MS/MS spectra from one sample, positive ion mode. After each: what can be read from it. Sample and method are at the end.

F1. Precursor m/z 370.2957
DOMINANT: 121.065 [C8H9O+], 227.128 [C12H19O4+]
MAJOR: 71.086 [C5H11+], 85.102 [C6H13+], 89.060, 165.091 [C10H13O2+]
MINOR: 57.071 [C4H9+]
TRACE: 93.070, 133.086
C21H40NO4+; most likely C21H36O4 as [M+NH4]+. No structure assigned. Class: Phenol ethers. Confidence 0.97. RT 310 s.
Structure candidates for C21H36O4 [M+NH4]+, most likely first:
  CCCCCCC(C)(C)c1ccc(OCCOCCOCCO)cc1 0.30
  none of these 0.70

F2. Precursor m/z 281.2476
DOMINANT: 57.071 [C4H9+], 69.071 [C5H9+], 71.086 [C5H11+], 81.071 [C6H9+], 83.086 [C6H11+], 95.086 [C7H11+], 97.102 [C7H13+], 109.102 [C8H13+]
MAJOR: 55.055 [C4H7+], 67.055 [C5H7+], 85.102 [C6H13+], 107.086 [C8H11+], 111.117 [C8H15+], 119.086 [C9H11+], 123.117 [C9H15+], 133.101 [C10H13+], 147.117 [C11H15+], 245.226 [C18H29+ (2 H2O lost)]
The ion is C18H33O2+. Class: Fatty Acyls. Confidence 1.00. RT 255 s.

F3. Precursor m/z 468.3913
DOMINANT: 89.061, 283.176 [C12H27O7+]
MAJOR: 133.086, 311.295, 368.353 [C23H46NO2+]
MINOR: 62.061, 85.065 [C5H9O+], 102.092, 177.112, 451.365 [C24H51O7+ (NH3 lost)], 468.389 [C24H54NO7+ precursor]
TRACE: 57.071 [C4H9+], 81.071, 84.082, 239.150, 328.322
The ion is C24H54NO7+. Class: Organooxygen compounds. Confidence 0.98. RT 318 s.

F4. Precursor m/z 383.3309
DOMINANT: 95.086 [C7H11+], 191.179 [C14H23+], 383.331 [C27H43O+ precursor]
MAJOR: 81.071 [C6H9+], 93.070 [C7H9+], 107.086 [C8H11+], 109.101 [C8H13+], 119.086 [C9H11+], 121.101 [C9H13+], 133.101 [C10H13+], 135.117 [C10H15+], 147.117 [C11H15+], 149.132 [C11H17+], 161.132 [C12H17+], 163.148 [C12H19+], 175.148 [C13H19+], 365.320 [C27H41+ (H2O lost)]
MINOR: 159.117 [C12H15+]
The ion is C27H43O+. Class: Steroids and steroid derivatives. Confidence 1.00. RT 295 s.

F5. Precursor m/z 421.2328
DOMINANT: 421.233 [C18H39NaO7P+ precursor]
MAJOR: 146.982 [C2H5NaO4P+]
MINOR: 221.055 [C6H15NaO5P+], 321.144 [C12H27NaO6P+]
TRACE: 65.092, 77.941, 85.897, 148.064, 153.008, 203.045 [C6H13NaO4P+], 341.267 [C18H38NaO4+ (HPO3 lost)], 384.944
C18H39NaO7P+; most likely C18H39O7P as [M+Na]+. No structure assigned. Class: Organic phosphoric acids and derivatives. Confidence 0.99. RT 284 s.
Structure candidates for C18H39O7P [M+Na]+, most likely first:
  Tri(butoxyethyl)phosphate, CCCCOCCOP(=O)(OCCOCCCC)OCCOCCCC 0.17
  none of these 0.83

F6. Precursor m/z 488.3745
DOMINANT: 425.341 [C29H45O2+ (CH5NO2 lost)]
MAJOR: 119.086 [C9H11+], 407.332 [C29H43O+ (CH7NO3 lost)]
MINOR: 95.086 [C7H11+], 107.086 [C8H11+], 135.117 [C10H15+], 147.117 [C11H15+], 173.133 [C13H17+], 199.148 [C15H19+], 285.221 [C20H29O+], 353.285 [C25H37O+], 453.333, 471.346 [C30H47O4+ (NH3 lost)]
TRACE: 109.101 [C8H13+], 161.132 [C12H17+], 187.148 [C14H19+], 213.164 [C16H21+], 271.204
The ion is C30H50NO4+. Confidence 0.99. RT 257 s.

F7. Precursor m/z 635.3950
DOMINANT: 147.044 [C9H7O2+], 435.325 [C30H43O2+]
MAJOR: 95.086 [C7H11+], 165.055 [C9H9O3+], 187.148 [C14H19+], 189.163, 201.164 [C15H21+], 407.330 [C29H43O+], 409.311 [C28H41O2+], 453.337 [C30H45O3+]
MINOR: 83.086 [C6H11+], 107.086 [C8H11+], 119.086 [C9H11+], 135.117 [C10H15+], 145.101 [C11H13+], 147.117 [C11H15+], 159.117 [C12H15+], 175.148 [C13H19+]
C39H55O7+; most likely C39H54O7 as [M+H]+. No structure assigned. Confidence 0.99. RT 271 s.

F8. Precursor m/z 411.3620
DOMINANT: 163.148 [C12H19+], 203.179 [C15H23+], 411.362 [C29H47O+ precursor]
MAJOR: 95.086 [C7H11+], 107.086 [C8H11+], 109.102 [C8H13+], 121.101 [C9H13+], 135.117 [C10H15+], 149.133 [C11H17+], 175.148 [C13H19+], 177.164 [C13H21+], 189.164 [C14H21+], 191.179 [C14H23+]
MINOR: 81.071 [C6H9+], 93.070 [C7H9+], 119.086 [C9H11+], 133.101 [C10H13+], 161.132 [C12H17+]
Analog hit: Ursolic acid | CC1CCC2(C(=O)O)CCC3(C)C(=CCC4C5(C)CCC(O)C(C)(C)C5CCC43C)C2C1C | [M+H-H2O]+ | delta -27.9949 | -CO. (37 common, 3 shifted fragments) Ion formula C29H47O+. The link is tentative. RT 336 s.

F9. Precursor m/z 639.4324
DOMINANT: 100.113 [C6H14N+]
MAJOR: 86.097 [C5H12N+], 639.433 [C33H59N4O8+ precursor]
MINOR: 72.082 [C4H10N+], 172.134 [C9H18NO2+], 228.160 [C12H22NO3+], 285.218 [C15H29N2O3+], 299.233 [C16H31N2O3+], 327.228 [C17H31N2O4+], 611.438 [C32H59N4O7+ (CO lost)]
TRACE: 58.066, 140.143 [C9H18N+], 146.117 [C7H16NO2+], 440.312, 458.322
C33H59N4O8+; most likely C33H58N4O8 as [M+H]+. No structure assigned. Class: Peptidomimetics. Confidence 1.00. RT 327 s.
Structure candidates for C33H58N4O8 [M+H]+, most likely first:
  Sporidesmolide-I, CC(C)CC1N=C(O)C(C(C)C)N=C(O)C(C(C)C)OC(=O)C(CC(C)C)N(C)C(=O)C(C(C)C)N=C(O)C(C(C)C)OC1=O 0.30
  CC(C)CC1NC(=O)C(C(C)C)NC(=O)CC(C)COC(=O)C(CC(C)C)N(C)C(=O)C(C(C)C)NC(=O)C(C(C)C)OC1=O 0.15
  none of these 0.55

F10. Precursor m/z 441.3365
DOMINANT: 81.070 [C6H9+], 95.086 [C7H11+], 137.132 [C10H17+], 441.335 [C29H45O3+ precursor]
MAJOR: 69.071 [C5H9+], 109.101 [C8H13+], 123.117 [C9H15+], 215.142, 261.149 [C16H21O3+], 423.324
MINOR: 67.055 [C5H7+], 121.101 [C9H13+], 149.133 [C11H17+], 179.179 [C13H23+], 185.132, 223.135 [C13H19O3+], 377.320 [C28H41+ (CH2O2 + H2O lost)], 395.330 [C28H43O+ (CH2O2 lost)]
The ion is C29H45O3+. Confidence 1.00. RT 244 s.

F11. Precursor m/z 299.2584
DOMINANT: 57.071 [C4H9+], 69.071 [C5H9+], 71.086 [C5H11+], 81.071 [C6H9+], 83.086 [C6H11+], 95.086 [C7H11+], 97.102 [C7H13+], 109.101 [C8H13+], 299.258 [C18H35O3+ precursor]
MAJOR: 55.055 [C4H7+], 67.055 [C5H7+], 85.102 [C6H13+], 123.117 [C9H15+], 141.127 [C9H17O+], 155.143 [C10H19O+], 245.226 [C18H29+ (3 H2O lost)], 263.237 [C18H31O+ (2 H2O lost)], 281.247 [C18H33O2+ (H2O lost)]
The ion is C18H35O3+. Class: Fatty Acyls. Confidence 1.00. RT 255 s.

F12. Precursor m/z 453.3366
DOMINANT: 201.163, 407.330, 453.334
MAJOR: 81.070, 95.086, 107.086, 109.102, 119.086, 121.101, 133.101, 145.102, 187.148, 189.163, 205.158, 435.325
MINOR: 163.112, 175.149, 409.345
No annotation. RT 283 s.

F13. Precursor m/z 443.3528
DOMINANT: 235.170 [C15H23O2+], 407.331 [C29H43O+ (2 H2O lost)], 443.352 [C29H47O3+ precursor]
MAJOR: 107.086 [C8H11+], 121.101 [C9H13+], 135.117 [C10H15+], 163.148 [C12H19+], 179.143 [C12H19O+], 201.164 [C15H21+], 203.180 [C15H23+], 217.159 [C15H21O+], 425.341 [C29H45O2+ (H2O lost)]
MINOR: 95.086 [C7H11+], 119.085 [C9H11+], 133.101 [C10H13+], 147.117 [C11H15+], 161.132 [C12H17+], 278.183
The ion is C29H47O3+. Confidence 0.99. RT 293 s.

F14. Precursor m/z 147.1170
DOMINANT: 105.071 [C8H9+ (C3H6 lost)], 147.117 [C11H15+ precursor]
MAJOR: 91.055 [C7H7+ (C4H8 lost)], 119.086 [C9H11+ (C2H4 lost)], 123.965
MINOR: 55.055 [C4H7+ (C7H8 lost)], 67.055 [C5H7+ (C6H8 lost)], 79.055 [C6H7+ (C5H8 lost)], 93.071 [C7H9+ (C4H6 lost)]
TRACE: 64.928, 69.071 [C5H9+ (C6H6 lost)], 81.071 [C6H9+ (C5H6 lost)], 145.102
The ion is C11H15+. Confidence 1.00. RT 277 s.

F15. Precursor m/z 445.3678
DOMINANT: 219.174 [C15H23O+], 409.346 [C29H45O+ (2 H2O lost)], 445.367 [C29H49O3+ precursor]
MAJOR: 95.086 [C7H11+], 107.086 [C8H11+], 121.101 [C9H13+], 163.148 [C12H19+], 181.159, 201.164 [C15H21+], 203.179 [C15H23+], 427.358 [C29H47O2+ (H2O lost)]
MINOR: 109.102 [C8H13+], 133.101 [C10H13+], 135.117 [C10H15+], 159.117 [C12H15+], 187.148 [C14H19+], 237.185 [C15H25O2+], 391.335
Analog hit: Panaxadiol | CC1(C)CCCC(C)(C2CCC3(C)C2C(O)CC2C4(C)CCC(O)C(C)(C)C4CCC23C)O1 | [M+H-H2O]+ | delta +1.9793 | +O -CH2. 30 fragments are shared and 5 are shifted. Ion formula C29H49O3+. The formula is firmer than the structure. RT 305 s.

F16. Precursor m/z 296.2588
DOMINANT: 67.055 [C5H7+], 69.071 [C5H9+], 81.071 [C6H9+], 95.086 [C7H11+], 279.232 [C18H31O2+ (NH3 lost)], 296.259 [C18H34NO2+ precursor]
MAJOR: 83.086 [C6H11+], 93.070 [C7H9+], 107.086 [C8H11+], 109.102 [C8H13+], 121.101 [C9H13+], 135.117 [C10H15+], 153.128 [C10H17O+]
MINOR: 71.086 [C5H11+], 79.055 [C6H7+], 123.117 [C9H15+], 141.127 [C9H17O+], 261.222 [C18H29O+ (H2O + NH3 lost)]
The ion is C18H34NO2+. Confidence 1.00. RT 273 s.

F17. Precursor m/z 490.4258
DOMINANT: 490.425 [C31H56NO3+ precursor]
MAJOR: 409.347 [C29H45O+ (C2H11NO2 lost)], 445.367 [C29H49O3+ (C2H7N lost)]
MINOR: 427.357 [C29H47O2+ (C2H9NO lost)]
TRACE: 64.932, 92.025, 201.163 [C15H21+], 219.174, 237.186 [C15H25O2+], 341.422, 381.659, 449.232, 473.262
The ion is C31H56NO3+. Confidence 0.91. RT 305 s.

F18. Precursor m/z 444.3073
DOMINANT: 86.097 [C5H12N+], 186.149 [C10H20NO2+]
MAJOR: 214.144 [C11H20NO3+], 399.286 [C21H39N2O5+ (CH3NO lost)], 427.280 [C22H39N2O6+ (NH3 lost)]
MINOR: 314.196 [C16H28NO5+]
TRACE: 69.071
C22H42N3O6+; most likely C22H38N2O6 as [M+NH4]+. No structure assigned. Class: Peptidomimetics. Confidence 0.99. RT 273 s.
Structure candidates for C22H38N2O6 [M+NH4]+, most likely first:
  Angolide, CCC(C)C1N=C(O)C(C(C)C)OC(=O)C(C(C)CC)N=C(O)C(C(C)C)OC1=O 0.34
  CC(C)C1OC(=O)C(C(C)C)N(C)C(=O)C(C(C)C)OC(=O)C(C(C)C)N(C)C1=O 0.12
  none of these 0.54

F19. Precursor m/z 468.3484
DOMINANT: 468.349 [C30H46NO3+ precursor]
MAJOR: 450.336 [C30H44NO2+ (H2O lost)]
MINOR: 92.004, 121.101 [C9H13+], 122.060 [C7H8NO+], 161.132 [C12H17+], 432.325 [C30H42NO+ (2 H2O lost)]
TRACE: 70.047, 81.071 [C6H9+], 89.060, 97.006, 119.085 [C9H11+], 149.132 [C11H17+], 270.184, 279.907
Tentative composition C30H46NO3+. Confidence 0.86. RT 303 s.

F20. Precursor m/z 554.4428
DOMINANT: 340.323 [C21H42NO2+], 554.442 [C32H60NO6+ precursor]
MAJOR: 102.092 [C5H12NO+], 123.117 [C9H15+], 283.264 [C18H35O2+]
MINOR: 81.071 [C6H9+], 84.082 [C5H10N+]
TRACE: 66.961, 68.041, 78.043, 186.839, 400.916
The ion is C32H60NO6+. Class: Fatty Acyls. Confidence 0.96. RT 317 s.

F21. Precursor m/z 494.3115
DOMINANT: 147.044 [C9H7O2+], 295.226 [C18H31O3+], 313.237 [C18H33O4+]
MAJOR: 81.071 [C6H9+], 95.086 [C7H11+], 121.102 [C9H13+], 135.117 [C10H15+], 217.195 [C16H25+], 235.206 [C16H27O+], 253.216 [C16H29O2+]
MINOR: 67.055 [C5H7+], 69.071 [C5H9+], 83.086 [C6H11+], 93.070 [C7H9+], 97.102 [C7H13+], 109.101 [C8H13+], 119.049 [C8H7O+], 123.117 [C9H15+]
C27H44NO7+; most likely C27H40O7 as [M+NH4]+. No structure assigned. Confidence 0.99. RT 282 s.

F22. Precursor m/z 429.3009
DOMINANT: 153.055 [C8H9O3+]
MAJOR: 429.301 [C27H41O4+ precursor]
MINOR: 163.149 [C12H19+], 221.118 [C13H17O3+], 259.244 [C19H31+], 411.291 [C27H39O3+ (H2O lost)]
TRACE: 95.086, 149.133, 175.148 [C13H19+]
The ion is C27H41O4+. Confidence 1.00. RT 267 s.

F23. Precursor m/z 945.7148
DOMINANT: 189.163 [C14H21+], 203.179, 207.174, 437.340 [C30H45O2+], 455.350
MAJOR: 81.070 [C6H9+], 95.086 [C7H11+], 107.085 [C8H11+], 109.101 [C8H13+], 119.085 [C9H11+], 133.101 [C10H13+], 147.117 [C11H15+], 149.132 [C11H17+], 161.132 [C12H17+], 163.148 [C12H19+], 177.163 [C13H21+], 201.163, 409.345 [C29H45O+]
The ion is C60H97O8+. Class: Prenol lipids. Confidence 0.99. RT 268 s.

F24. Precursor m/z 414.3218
DOMINANT: 121.065 [C8H9O+], 271.154 [C14H23O5+]
MAJOR: 71.086 [C5H11+], 85.102 [C6H13+], 89.060, 165.091 [C10H13O2+], 397.295 [C23H41O5+ (NH3 lost)]
MINOR: 57.071 [C4H9+], 133.086
TRACE: 93.070 [C7H9+], 119.087, 148.988, 177.200, 209.116, 279.733, 295.782
The ion is C23H44NO5+. Confidence 1.00. RT 312 s.

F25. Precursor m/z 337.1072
DOMINANT: 337.107 [C20H17O5+ precursor]
MINOR: 131.050 [C9H7O+], 151.076 [C9H11O2+], 159.044 [C10H7O2+], 171.045 [C11H7O2+], 179.070 [C10H11O3+], 191.070 [C11H11O3+]
TRACE: 109.029 [C6H5O2+], 153.055 [C8H9O3+], 164.047 [C9H8O3+•], 204.079 [C12H12O3+•], 278.094 [C18H14O3+•], 291.232, 293.081 [C18H13O4+ (C2H4O lost)], 306.090 [C19H14O4+•], 309.111 [C19H17O4+ (CO lost)], 321.076 [C19H13O5+ (CH4 lost)], 322.084 [C19H14O5+•]
The ion is C20H17O5+. Confidence 0.91. RT 239 s.

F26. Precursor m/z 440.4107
DOMINANT: 440.410 [C27H54NO3+ precursor]
MAJOR: 283.263 [C18H35O2+], 340.321 [C21H42NO2+]
MINOR: 62.061 [C2H8NO+], 84.081 [C5H10N+], 85.066 [C5H9O+], 102.092 [C5H12NO+], 300.290 [C18H38NO2+]
TRACE: 57.071 [C4H9+], 81.071 [C6H9+], 95.086, 123.117 [C9H15+]
C27H54NO3+; most likely C27H53NO3 as [M+H]+. No structure assigned. Class: Fatty Acyls. Confidence 0.98. RT 293 s.
Structure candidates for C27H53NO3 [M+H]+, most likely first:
  CCCCCCCCCCCCCCCC(=O)OCCN1C(C)(C)CC(O)CC1(C)C (in silico) 0.20
  none of these 0.80

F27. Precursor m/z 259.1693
DOMINANT: 213.164 [C16H21+ (CH2O2 lost)]
MAJOR: 259.170 [C17H23O2+ precursor]
MINOR: 107.086 [C8H11+], 119.086 [C9H11+], 131.086 [C10H11+], 143.086 [C11H11+], 145.102 [C11H13+], 157.102 [C12H13+], 171.118 [C13H15+ (C4H8O2 lost)], 185.134 [C14H17+ (C3H6O2 lost)], 231.176 [C16H23O+ (CO lost)]
TRACE: 81.071, 93.071 [C7H9+], 105.071, 133.102 [C10H13+], 177.092
The ion is C17H23O2+. Confidence 0.99. RT 329 s.

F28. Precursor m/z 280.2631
DOMINANT: 67.055 [C5H7+], 81.071 [C6H9+], 95.086 [C7H11+]
MAJOR: 68.059, 82.074, 96.089, 109.102 [C8H13+]
MINOR: 69.071 [C5H9+], 79.055 [C6H7+], 93.070 [C7H9+], 107.086 [C8H11+], 110.105, 123.117 [C9H15+], 124.120, 137.133 [C10H17+], 138.136, 174.136, 210.157
The ion is C18H34NO+. Confidence 0.95. RT 274 s.

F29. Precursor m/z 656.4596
DOMINANT: 100.113 [C6H14N+], 639.433 [C33H59N4O8+ (NH3 lost)]
MAJOR: 86.097 [C5H12N+]
MINOR: 72.082 [C4H10N+], 172.133 [C9H18NO2+], 228.160 [C12H22NO3+], 285.217, 299.234 [C16H31N2O3+], 327.228 [C17H31N2O4+], 611.438 [C32H59N4O7+ (CH3NO lost)]
TRACE: 146.117 [C7H16NO2+], 458.322
C33H62N5O8+; most likely C33H58N4O8 as [M+NH4]+. No structure assigned. Class: Peptidomimetics. Confidence 0.99. RT 328 s.
Structure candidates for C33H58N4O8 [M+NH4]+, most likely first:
  CC(C)CC1NC(=O)C(C(C)C)NC(=O)CC(C)COC(=O)C(CC(C)C)N(C)C(=O)C(C(C)C)NC(=O)C(C(C)C)OC1=O 0.16
  Sporidesmolide-I, CC(C)CC1N=C(O)C(C(C)C)N=C(O)C(C(C)C)OC(=O)C(CC(C)C)N(C)C(=O)C(C(C)C)N=C(O)C(C(C)C)OC1=O 0.07
  none of these 0.77

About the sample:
Sample origin: Ocimum tenuiflorum
Mass spectrometer: Q Exactive
Study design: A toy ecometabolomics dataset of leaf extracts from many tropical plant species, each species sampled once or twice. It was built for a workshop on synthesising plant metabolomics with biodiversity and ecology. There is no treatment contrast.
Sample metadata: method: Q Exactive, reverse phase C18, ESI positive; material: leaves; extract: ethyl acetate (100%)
Title: sdiv ecometabolomics toydataset
